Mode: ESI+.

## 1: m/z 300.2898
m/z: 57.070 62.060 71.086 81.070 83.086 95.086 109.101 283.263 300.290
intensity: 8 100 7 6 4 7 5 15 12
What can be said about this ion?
Palmitoylethanolamide, C18H37NO2, [M+H]+, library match (level 2). SMILES CCCCCCCCCCCCCCCC(=O)NCCO Chain isomers are possible. Belongs to Organic acids and derivatives / Carboximidic acids and derivatives. It comes off at 6.1 min.
Peaks:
300.290 C18H38NO2+ (precursor)
283.263 C18H35O2+ loss of NH3
109.101 C8H13+
95.086 C7H11+
83.086 C6H11+
81.070 C6H9+
71.086 C5H11+
62.060 C2H8NO+
57.070 C4H9+

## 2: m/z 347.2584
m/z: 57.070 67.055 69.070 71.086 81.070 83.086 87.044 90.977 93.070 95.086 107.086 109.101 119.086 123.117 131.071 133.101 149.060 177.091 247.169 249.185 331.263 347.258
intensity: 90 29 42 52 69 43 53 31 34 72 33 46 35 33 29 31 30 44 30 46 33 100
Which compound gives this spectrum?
Ion formula C22H35O3+; adduct and structure open. It comes off at 6.4 min.
Peaks:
347.258 C22H35O3+ (precursor)
249.185 C16H25O2+ loss of C6H10O
247.169 C16H23O2+
177.091 C11H13O2+
149.060 C9H9O2+
133.101 C10H13+
131.071 C6H11O3+
123.117 C9H15+
119.086 C9H11+
109.101 C8H13+
107.086 C8H11+
95.086 C7H11+
93.070 C7H9+
87.044 C4H7O2+
83.086 C6H11+
81.070 C6H9+
71.086 C5H11+
69.070 C5H9+
67.055 C5H7+
57.070 C4H9+

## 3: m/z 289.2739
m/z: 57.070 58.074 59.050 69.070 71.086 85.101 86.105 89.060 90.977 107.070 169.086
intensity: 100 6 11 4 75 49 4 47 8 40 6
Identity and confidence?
C17H37O3+; most likely C17H36O3 as [M+H]+. No structure assigned. Likely class: Organooxygen compounds. It comes off at 6.5 min.
Peaks:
107.070 C4H11O3+
85.101 C6H13+
71.086 C5H11+
69.070 C5H9+
59.050 C3H7O+
57.070 C4H9+
Candidates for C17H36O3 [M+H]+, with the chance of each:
2-(2-tridecoxyethoxy)ethanol, CCCCCCCCCCCCCOCCOCCO: 0.27
not listed: 0.73

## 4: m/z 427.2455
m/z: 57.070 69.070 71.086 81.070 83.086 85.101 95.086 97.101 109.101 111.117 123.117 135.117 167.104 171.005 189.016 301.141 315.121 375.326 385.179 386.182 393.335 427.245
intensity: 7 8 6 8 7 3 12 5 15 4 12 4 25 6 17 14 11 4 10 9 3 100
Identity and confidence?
C24H36NaO5+; most likely C24H36O5 as [M+Na]+. No structure assigned. It comes off at 6.5 min.
Peaks:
427.245 C24H36NaO5+ (precursor)
315.121 C16H20NaO5+
301.141 C16H22NaO4+
189.016 C8H6NaO4+
167.104 C8H16NaO2+
135.117 C10H15+
123.117 C9H15+
111.117 C8H15+
109.101 C8H13+
97.101 C7H13+
95.086 C7H11+
85.101 C6H13+
83.086 C6H11+
81.070 C6H9+
71.086 C5H11+
69.070 C5H9+
57.070 C4H9+

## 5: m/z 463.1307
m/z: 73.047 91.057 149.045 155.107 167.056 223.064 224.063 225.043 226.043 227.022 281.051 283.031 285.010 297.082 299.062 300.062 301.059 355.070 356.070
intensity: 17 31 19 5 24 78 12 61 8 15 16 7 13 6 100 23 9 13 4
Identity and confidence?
C23H25F3N2O5S, [M+H-2H2O]+, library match (level 2). SMILES CC1CN(c2ccc(OC(F)(F)F)cc2)CC(C)N1S(=O)(=O)c1cccc2c1CC(C(=O)O)C2. It comes off at 6.4 min.
Peaks:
355.070 C19H10F3N2O2+
299.062 C16H13NO3S+•
297.082 C20H10FN2+
91.057 C4H11S+

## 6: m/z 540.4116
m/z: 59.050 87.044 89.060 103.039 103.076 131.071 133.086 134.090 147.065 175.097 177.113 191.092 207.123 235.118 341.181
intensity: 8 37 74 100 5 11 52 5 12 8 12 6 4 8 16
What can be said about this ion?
C27H58NO9+; most likely C27H54O9 as [M+NH4]+. No structure assigned. Likely class: Carboxylic acids and derivatives. It comes off at 6.2 min.
Peaks:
341.181 C14H29O9+
235.118 C10H19O6+
207.123 C9H19O5+
191.092 C8H15O5+
177.113 C8H17O4+
175.097 C8H15O4+
147.065 C6H11O4+
133.086 C6H13O3+
131.071 C6H11O3+
103.076 C5H11O2+
103.039 C4H7O3+
89.060 C4H9O2+
87.044 C4H7O2+
59.050 C3H7O+
Candidates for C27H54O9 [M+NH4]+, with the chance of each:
CCCCCCCCCCCCCOCCOCCOCCOCCOCCOCCOCC(=O)O: 0.13
not listed: 0.87

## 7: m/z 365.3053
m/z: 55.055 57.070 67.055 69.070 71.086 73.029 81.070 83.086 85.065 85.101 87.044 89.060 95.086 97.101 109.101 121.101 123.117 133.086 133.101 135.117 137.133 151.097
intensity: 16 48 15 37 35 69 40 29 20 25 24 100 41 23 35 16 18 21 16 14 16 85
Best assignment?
Ion formula C23H41O3+; adduct and structure open. It comes off at 6.6 min.
Peaks:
137.133 C10H17+
135.117 C10H15+
133.101 C10H13+
123.117 C9H15+
109.101 C8H13+
97.101 C7H13+
95.086 C7H11+
87.044 C4H7O2+
85.101 C6H13+
85.065 C5H9O+
83.086 C6H11+
81.070 C6H9+
73.029 C3H5O2+
71.086 C5H11+
69.070 C5H9+
67.055 C5H7+
57.070 C4H9+
55.055 C4H7+

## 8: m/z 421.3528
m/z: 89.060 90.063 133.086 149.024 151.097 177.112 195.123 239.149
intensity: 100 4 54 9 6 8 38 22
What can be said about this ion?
C23H49O6+; most likely C23H48O6 as [M+H]+. No structure assigned. Likely class: Organooxygen compounds. It comes off at 6.3 min.
Peaks:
239.149 C10H23O6+
195.123 C8H19O5+
151.097 C6H15O4+
Candidates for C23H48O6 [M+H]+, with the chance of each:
2-[2-[2-[2-(2-tridecoxyethoxy)ethoxy]ethoxy]ethoxy]ethanol, CCCCCCCCCCCCCOCCOCCOCCOCCOCCO: 0.16
CCCCCCCCCCCC(C)OCCOCCOCCOCCOCCO (in silico): 0.08
not listed: 0.76

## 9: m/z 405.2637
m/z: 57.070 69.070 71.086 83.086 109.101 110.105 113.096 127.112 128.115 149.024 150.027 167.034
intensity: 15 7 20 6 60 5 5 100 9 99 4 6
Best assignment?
C24H37O5+; most likely C24H36O5 as [M+H]+. No structure assigned. Likely class: Benzene and substituted derivatives. It comes off at 6.5 min.
Peaks:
167.034 C8H7O4+
149.024 C8H5O3+
127.112 C8H15O+
113.096 C7H13O+
109.101 C8H13+
83.086 C6H11+
71.086 C5H11+
69.070 C5H9+
57.070 C4H9+

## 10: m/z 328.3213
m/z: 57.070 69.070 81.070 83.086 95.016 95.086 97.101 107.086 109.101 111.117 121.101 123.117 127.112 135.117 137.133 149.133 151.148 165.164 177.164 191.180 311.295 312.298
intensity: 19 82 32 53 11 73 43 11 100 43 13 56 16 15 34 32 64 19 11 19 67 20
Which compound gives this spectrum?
C20H42NO2+; most likely C20H38O2 as [M+NH4]+. No structure assigned. It comes off at 6.4 min.
Peaks:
311.295 C20H39O2+ loss of NH3
177.164 C13H21+
165.164 C12H21+
151.148 C11H19+
149.133 C11H17+
137.133 C10H17+
135.117 C10H15+
127.112 C8H15O+
123.117 C9H15+
111.117 C8H15+
109.101 C8H13+
107.086 C8H11+
97.101 C7H13+
95.086 C7H11+
83.086 C6H11+
81.070 C6H9+
69.070 C5H9+
57.070 C4H9+

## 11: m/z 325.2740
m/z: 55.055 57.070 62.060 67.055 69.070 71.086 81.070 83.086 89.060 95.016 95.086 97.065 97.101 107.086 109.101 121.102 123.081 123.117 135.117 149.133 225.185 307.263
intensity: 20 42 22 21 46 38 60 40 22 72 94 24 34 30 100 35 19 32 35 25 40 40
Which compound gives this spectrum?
Ion formula C20H37O3+; adduct and structure open. It comes off at 6.3 min.
Peaks:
307.263 C20H35O2+ loss of H2O
225.185 C14H25O2+
149.133 C11H17+
135.117 C10H15+
123.117 C9H15+
123.081 C8H11O+
109.101 C8H13+
107.086 C8H11+
97.101 C7H13+
97.065 C6H9O+
95.086 C7H11+
83.086 C6H11+
81.070 C6H9+
71.086 C5H11+
69.070 C5H9+
67.055 C5H7+
57.070 C4H9+
55.055 C4H7+

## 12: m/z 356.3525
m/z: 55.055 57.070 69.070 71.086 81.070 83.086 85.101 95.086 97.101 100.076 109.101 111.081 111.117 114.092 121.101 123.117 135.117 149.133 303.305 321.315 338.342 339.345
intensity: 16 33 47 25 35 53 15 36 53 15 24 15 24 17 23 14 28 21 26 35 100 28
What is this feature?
C22H46NO2+; most likely C22H45NO2 as [M+H]+. No structure assigned. Likely class: Fatty Acyls. It comes off at 6.5 min.
Peaks:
338.342 C22H44NO+ loss of H2O
321.315 C22H41O+ loss of H2O + NH3
303.305 C22H39+ loss of 2 H2O + NH3
149.133 C11H17+
135.117 C10H15+
123.117 C9H15+
114.092 C6H12NO+
111.117 C8H15+
111.081 C7H11O+
109.101 C8H13+
100.076 C5H10NO+
97.101 C7H13+
95.086 C7H11+
85.101 C6H13+
83.086 C6H11+
81.070 C6H9+
71.086 C5H11+
69.070 C5H9+
57.070 C4H9+
55.055 C4H7+

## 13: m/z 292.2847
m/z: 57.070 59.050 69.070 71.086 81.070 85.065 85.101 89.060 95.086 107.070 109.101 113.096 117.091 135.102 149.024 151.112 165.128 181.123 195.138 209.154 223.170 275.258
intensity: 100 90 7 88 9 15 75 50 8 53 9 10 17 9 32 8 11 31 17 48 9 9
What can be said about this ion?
Ion formula probably C16H38NO3+. This ion alone may not settle the call. It comes off at 6.2 min.
Peaks:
275.258 C16H35O3+ loss of NH3
135.102 C6H15O3+
117.091 C6H13O2+
113.096 C7H13O+
109.101 C8H13+
107.070 C4H11O3+
95.086 C7H11+
85.101 C6H13+
85.065 C5H9O+
81.070 C6H9+
71.086 C5H11+
69.070 C5H9+
59.050 C3H7O+
57.070 C4H9+

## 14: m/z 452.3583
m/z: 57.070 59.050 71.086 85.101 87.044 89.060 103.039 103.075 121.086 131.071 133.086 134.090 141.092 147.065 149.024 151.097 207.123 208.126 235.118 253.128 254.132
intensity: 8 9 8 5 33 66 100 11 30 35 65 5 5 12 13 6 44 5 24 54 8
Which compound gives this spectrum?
C23H50NO7+; most likely C23H46O7 as [M+NH4]+. No structure assigned. Likely class: Carboxylic acids and derivatives. It comes off at 6.3 min.
Peaks:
253.128 C10H21O7+
235.118 C10H19O6+
207.123 C9H19O5+
151.097 C6H15O4+
147.065 C6H11O4+
141.092 C8H13O2+
133.086 C6H13O3+
131.071 C6H11O3+
103.075 C5H11O2+
103.039 C4H7O3+
89.060 C4H9O2+
87.044 C4H7O2+
85.101 C6H13+
71.086 C5H11+
59.050 C3H7O+
57.070 C4H9+
Candidates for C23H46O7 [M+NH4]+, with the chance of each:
CCCCCCCCCCCCCOCCOCCOCCOCCOCC(=O)O: 0.30
CCCCCCCCCCCCCOC(=O)COCCOCCOCCOCCO: 0.18
not listed: 0.52

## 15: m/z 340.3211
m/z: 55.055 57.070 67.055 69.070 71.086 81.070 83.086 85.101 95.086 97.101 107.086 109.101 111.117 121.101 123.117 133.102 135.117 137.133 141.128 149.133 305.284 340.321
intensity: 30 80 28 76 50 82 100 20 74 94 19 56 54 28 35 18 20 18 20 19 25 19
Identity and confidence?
Ion formula C21H42NO2+; adduct and structure open. It comes off at 6.4 min.
Peaks:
340.321 C21H42NO2+ (precursor)
305.284 C21H37O+ loss of H2O + NH3
149.133 C11H17+
141.128 C9H17O+
137.133 C10H17+
135.117 C10H15+
133.102 C10H13+
123.117 C9H15+
111.117 C8H15+
109.101 C8H13+
107.086 C8H11+
97.101 C7H13+
95.086 C7H11+
85.101 C6H13+
83.086 C6H11+
81.070 C6H9+
71.086 C5H11+
69.070 C5H9+
67.055 C5H7+
57.070 C4H9+
55.055 C4H7+

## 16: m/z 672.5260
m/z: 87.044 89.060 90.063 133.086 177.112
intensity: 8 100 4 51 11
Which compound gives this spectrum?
C34H74NO11+; most likely C34H70O11 as [M+NH4]+. No structure assigned. Likely class: Organooxygen compounds. It comes off at 6.5 min.
Peaks:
177.112 C8H17O4+
133.086 C6H13O3+
89.060 C4H9O2+
87.044 C4H7O2+
Candidates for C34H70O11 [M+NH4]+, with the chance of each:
CCCCCCCCCCCCCCOCCOCCOCCOCCOCCOCCOCCOCCOCCOCCO: 0.28
CCCCCCCCCCCCC(C)OCCOCCOCCOCCOCCOCCOCCOCCOCCOCCO (in silico): 0.05
not listed: 0.67

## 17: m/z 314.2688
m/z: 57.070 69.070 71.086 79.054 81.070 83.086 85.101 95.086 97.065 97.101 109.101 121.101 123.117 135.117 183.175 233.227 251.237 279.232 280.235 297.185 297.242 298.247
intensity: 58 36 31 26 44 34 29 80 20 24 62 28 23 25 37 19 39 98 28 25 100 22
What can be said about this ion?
Ion formula C18H36NO3+; adduct and structure open. It comes off at 6.2 min.
Peaks:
297.242 C18H33O3+ loss of NH3
279.232 C18H31O2+ loss of H2O + NH3
251.237 C17H31O+ loss of CH5NO2
233.227 C17H29+ loss of CH7NO3
183.175 C12H23O+
135.117 C10H15+
123.117 C9H15+
109.101 C8H13+
97.101 C7H13+
97.065 C6H9O+
95.086 C7H11+
85.101 C6H13+
83.086 C6H11+
81.070 C6H9+
79.054 C6H7+
71.086 C5H11+
69.070 C5H9+
57.070 C4H9+

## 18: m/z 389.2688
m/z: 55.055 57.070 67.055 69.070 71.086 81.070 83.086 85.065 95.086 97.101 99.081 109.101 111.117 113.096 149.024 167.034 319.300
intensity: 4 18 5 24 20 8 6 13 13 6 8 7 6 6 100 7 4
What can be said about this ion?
Ion formula C24H37O4+; adduct and structure open. Likely class: Benzene and substituted derivatives. It comes off at 6.5 min.
Peaks:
167.034 C8H7O4+
149.024 C8H5O3+
113.096 C7H13O+
111.117 C8H15+
109.101 C8H13+
99.081 C6H11O+
97.101 C7H13+
95.086 C7H11+
85.065 C5H9O+
83.086 C6H11+
81.070 C6H9+
71.086 C5H11+
69.070 C5H9+
67.055 C5H7+
57.070 C4H9+
55.055 C4H7+

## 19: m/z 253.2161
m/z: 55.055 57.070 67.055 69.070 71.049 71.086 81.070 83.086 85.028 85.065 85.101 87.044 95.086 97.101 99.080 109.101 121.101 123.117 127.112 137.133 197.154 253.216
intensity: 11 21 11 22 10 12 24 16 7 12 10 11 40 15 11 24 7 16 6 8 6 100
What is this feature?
Ion formula C16H29O2+; adduct and structure open. Likely class: Fatty Acyls. It comes off at 6.3 min.
Peaks:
253.216 C16H29O2+ (precursor)
197.154 C12H21O2+ loss of C4H8
137.133 C10H17+
127.112 C8H15O+
123.117 C9H15+
109.101 C8H13+
99.080 C6H11O+
97.101 C7H13+
95.086 C7H11+
87.044 C4H7O2+
85.101 C6H13+
85.065 C5H9O+
85.028 C4H5O2+
83.086 C6H11+
81.070 C6H9+
71.086 C5H11+
71.049 C4H7O+
69.070 C5H9+
67.055 C5H7+
57.070 C4H9+
55.055 C4H7+

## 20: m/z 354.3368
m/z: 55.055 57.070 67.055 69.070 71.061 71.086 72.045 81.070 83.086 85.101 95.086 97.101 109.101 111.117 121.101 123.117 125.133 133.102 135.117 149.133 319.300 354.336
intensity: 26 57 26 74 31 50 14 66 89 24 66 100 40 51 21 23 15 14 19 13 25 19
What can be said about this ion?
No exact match. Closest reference: FA 22:1 amide ([M+H]+ 338.3417), shifted by +15.9949 (+O). Likely C22H43NO2, observed as [M+H]+. The link is tentative. It comes off at 6.6 min.
Peaks:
354.336 C22H44NO2+ (precursor)
319.300 C22H39O+ loss of H2O + NH3
149.133 C11H17+
135.117 C10H15+
125.133 C9H17+
123.117 C9H15+
111.117 C8H15+
109.101 C8H13+
97.101 C7H13+
95.086 C7H11+
85.101 C6H13+
83.086 C6H11+
81.070 C6H9+
71.086 C5H11+
69.070 C5H9+
67.055 C5H7+
57.070 C4H9+
55.055 C4H7+

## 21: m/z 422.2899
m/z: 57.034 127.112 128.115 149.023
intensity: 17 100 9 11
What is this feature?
Ion formula probably C24H40NO5+. It comes off at 6.6 min.
Peaks:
149.023 C8H5O3+
127.112 C8H15O+
57.034 C3H5O+

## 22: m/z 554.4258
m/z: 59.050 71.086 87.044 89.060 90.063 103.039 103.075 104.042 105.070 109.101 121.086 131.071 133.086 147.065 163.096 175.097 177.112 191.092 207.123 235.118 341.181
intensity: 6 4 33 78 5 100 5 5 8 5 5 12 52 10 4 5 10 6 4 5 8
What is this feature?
C28H60NO9+; most likely C28H56O9 as [M+NH4]+. No structure assigned. It comes off at 6.5 min.
Peaks:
341.181 C14H29O9+
235.118 C10H19O6+
207.123 C9H19O5+
191.092 C8H15O5+
177.112 C8H17O4+
175.097 C8H15O4+
163.096 C7H15O4+
147.065 C6H11O4+
133.086 C6H13O3+
131.071 C6H11O3+
109.101 C8H13+
105.070 C8H9+
103.075 C5H11O2+
103.039 C4H7O3+
89.060 C4H9O2+
87.044 C4H7O2+
71.086 C5H11+
59.050 C3H7O+
Candidates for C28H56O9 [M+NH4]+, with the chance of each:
CCCCCCCCCCOCCOCCOCCOCCOCCOCCOCC(=O)OC(C)(C)C: 0.13
CCCCCCCCCCCCCCOCCOCCOCCOCCOCCOCCOCC(=O)O: 0.06
CCCCCCCCCCCCCCOC(=O)COCCOCCOCCOCCOCCOCCO (in silico): 0.05
CCCCCCCCCCCCOCCOCCOCCOCCOCCOCCOCC(=O)OCC (in silico): 0.04
not listed: 0.72

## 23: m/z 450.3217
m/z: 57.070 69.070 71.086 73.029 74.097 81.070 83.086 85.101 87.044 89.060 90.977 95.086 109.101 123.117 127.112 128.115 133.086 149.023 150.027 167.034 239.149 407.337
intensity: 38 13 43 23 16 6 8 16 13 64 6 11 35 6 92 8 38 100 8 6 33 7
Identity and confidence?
Ion formula C26H44NO5+; adduct and structure open. Likely class: Benzene and substituted derivatives. It comes off at 6.5 min.
Peaks:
167.034 C8H7O4+
149.023 C8H5O3+
127.112 C8H15O+
123.117 C9H15+
109.101 C8H13+
95.086 C7H11+
87.044 C4H7O2+
85.101 C6H13+
83.086 C6H11+
81.070 C6H9+
73.029 C3H5O2+
71.086 C5H11+
69.070 C5H9+
57.070 C4H9+

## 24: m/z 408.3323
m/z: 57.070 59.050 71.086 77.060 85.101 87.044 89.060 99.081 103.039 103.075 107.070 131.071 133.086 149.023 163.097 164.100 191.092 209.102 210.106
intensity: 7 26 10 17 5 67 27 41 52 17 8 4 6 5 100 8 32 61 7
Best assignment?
C21H46NO6+; most likely C21H42O6 as [M+NH4]+. No structure assigned. It comes off at 6.3 min.
Peaks:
209.102 C8H17O6+
191.092 C8H15O5+
163.097 C7H15O4+
131.071 C6H11O3+
107.070 C4H11O3+
103.075 C5H11O2+
103.039 C4H7O3+
99.081 C6H11O+
87.044 C4H7O2+
85.101 C6H13+
77.060 C3H9O2+
71.086 C5H11+
59.050 C3H7O+
57.070 C4H9+
Candidates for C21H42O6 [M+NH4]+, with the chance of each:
2-[2-[2-(2-tridecoxyethoxy)ethoxy]ethoxy]acetic acid, CCCCCCCCCCCCCOCCOCCOCCOCC(=O)O: 0.30
not listed: 0.70

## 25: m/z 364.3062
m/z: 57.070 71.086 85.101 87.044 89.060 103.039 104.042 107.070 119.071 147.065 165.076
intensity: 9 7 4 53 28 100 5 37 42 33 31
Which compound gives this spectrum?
C19H42NO5+; most likely C19H38O5 as [M+NH4]+. No structure assigned. It comes off at 6.3 min.
Peaks:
165.076 C6H13O5+
147.065 C6H11O4+
119.071 C5H11O3+
107.070 C4H11O3+
103.039 C4H7O3+
87.044 C4H7O2+
85.101 C6H13+
71.086 C5H11+
57.070 C4H9+
Candidates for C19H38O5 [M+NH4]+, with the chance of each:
2-[2-(2-tridecoxyethoxy)ethoxy]acetic acid, CCCCCCCCCCCCCOCCOCCOCC(=O)O: 0.36
not listed: 0.64

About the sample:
MS platform: Q Exactive
Run type: blank
Dataset: Mono-Colonized GF Reporter Mice
